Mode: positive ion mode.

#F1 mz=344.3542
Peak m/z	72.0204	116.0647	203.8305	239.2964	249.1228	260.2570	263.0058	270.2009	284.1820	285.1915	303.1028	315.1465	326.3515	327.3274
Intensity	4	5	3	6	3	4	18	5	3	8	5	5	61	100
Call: Composition C21H46NO2+; not identified further. Retention time: 698 s.
Assigned peaks: 327.3274 C21H43O2+ loss of NH3
Ranked candidates for C21H42O2 [M+NH4]+: Heneicosanoic acid, CCCCCCCCCCCCCCCCCCCCC(=O)O, p=0.30 | Ethyl nonadecanoate, CCCCCCCCCCCCCCCCCCC(=O)OCC, p=0.11 | propyl octadecanoate, CCCCCCCCCCCCCCCCCC(=O)OCCC, p=0.03 | other, p=0.56

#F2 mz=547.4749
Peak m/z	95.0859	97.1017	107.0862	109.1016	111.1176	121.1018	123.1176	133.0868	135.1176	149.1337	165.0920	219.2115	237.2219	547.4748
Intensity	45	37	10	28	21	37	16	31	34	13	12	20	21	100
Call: Composition C35H63O4+; not identified further. Retention time: 786 s.
Assigned peaks: 95.0859 C7H11+ | 97.1017 C7H13+ | 107.0862 C8H11+ | 109.1016 C8H13+ | 111.1176 C8H15+ | 121.1018 C9H13+ | 123.1176 C9H15+ | 135.1176 C10H15+ | 149.1337 C11H17+ | 165.0920 C10H13O2+ | 219.2115 C16H27+ | 237.2219 C16H29O+ | 547.4748 C35H63O4+ (precursor)

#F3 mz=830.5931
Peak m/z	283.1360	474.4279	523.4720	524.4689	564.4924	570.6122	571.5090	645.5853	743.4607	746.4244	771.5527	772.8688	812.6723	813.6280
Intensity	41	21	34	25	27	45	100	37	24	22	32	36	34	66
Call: Fragments are those of a phosphatidylserine. Mass fits PS 39:2, C45H84NO10P, as [M+H]+. Sum composition; the individual chains are not resolved. Retention time: 865 s.
Assigned peaks: 524.4689 C32H62NO4+ | 645.5853 C42H77O4+ loss of C3H8NO6P

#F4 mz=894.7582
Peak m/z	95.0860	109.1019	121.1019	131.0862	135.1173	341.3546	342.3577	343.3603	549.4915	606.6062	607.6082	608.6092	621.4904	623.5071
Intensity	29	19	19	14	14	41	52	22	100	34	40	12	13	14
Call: Composition C57H100NO6+; not identified further. Retention time: 1623 s.
Assigned peaks: 95.0860 C7H11+ | 109.1019 C8H13+ | 121.1019 C9H13+ | 131.0862 C10H11+ | 135.1173 C10H15+ | 549.4915 C35H65O4+ | 607.6082 C43H77N+• | 621.4904 C41H65O4+ | 623.5071 C41H67O4+

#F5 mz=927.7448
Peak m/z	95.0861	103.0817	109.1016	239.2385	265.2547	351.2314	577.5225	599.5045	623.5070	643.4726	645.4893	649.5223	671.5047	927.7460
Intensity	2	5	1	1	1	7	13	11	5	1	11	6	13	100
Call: Best ion formula, uncertain: C59H100NaO6+. Retention time: 1654 s.
Assigned peaks: 95.0861 C7H11+ | 109.1016 C8H13+ | 239.2385 C16H31O+ | 265.2547 C18H33O+ | 351.2314 C22H32NaO2+ | 577.5225 C37H69O4+ | 599.5045 C37H68NaO4+ | 623.5070 C41H67O4+ | 643.4726 C41H64NaO4+ | 671.5047 C43H68NaO4+ | 927.7460 C59H100NaO6+ (precursor)

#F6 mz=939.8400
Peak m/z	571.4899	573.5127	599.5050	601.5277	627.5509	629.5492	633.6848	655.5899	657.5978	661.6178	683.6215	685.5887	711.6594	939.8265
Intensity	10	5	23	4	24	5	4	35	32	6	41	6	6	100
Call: Best ion formula, uncertain: C59H112NaO6+. Retention time: 1778 s.
Assigned peaks: 573.5127 C34H69O6+ | 599.5050 C37H68NaO4+ | 629.5492 C39H74NaO4+ | 655.5899 C40H79O6+ | 661.6178 C43H81O4+ | 683.6215 C42H83O6+

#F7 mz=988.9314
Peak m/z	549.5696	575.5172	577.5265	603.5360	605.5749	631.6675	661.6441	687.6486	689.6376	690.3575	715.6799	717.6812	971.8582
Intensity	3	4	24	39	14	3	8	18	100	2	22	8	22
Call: Composition C63H122NO6+; not identified further. Retention time: 1802 s.
Assigned peaks: 603.5360 C39H71O4+ | 689.6376 C44H83NO4+• | 717.6812 C47H89O4+

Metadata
Species: Homo sapiens
Mass spectrometer: LTQ Orbitrap Velos
Strain: HEK293T
Treatment: viral protein M plasmid
Material: cells
Time: 48 h
Title: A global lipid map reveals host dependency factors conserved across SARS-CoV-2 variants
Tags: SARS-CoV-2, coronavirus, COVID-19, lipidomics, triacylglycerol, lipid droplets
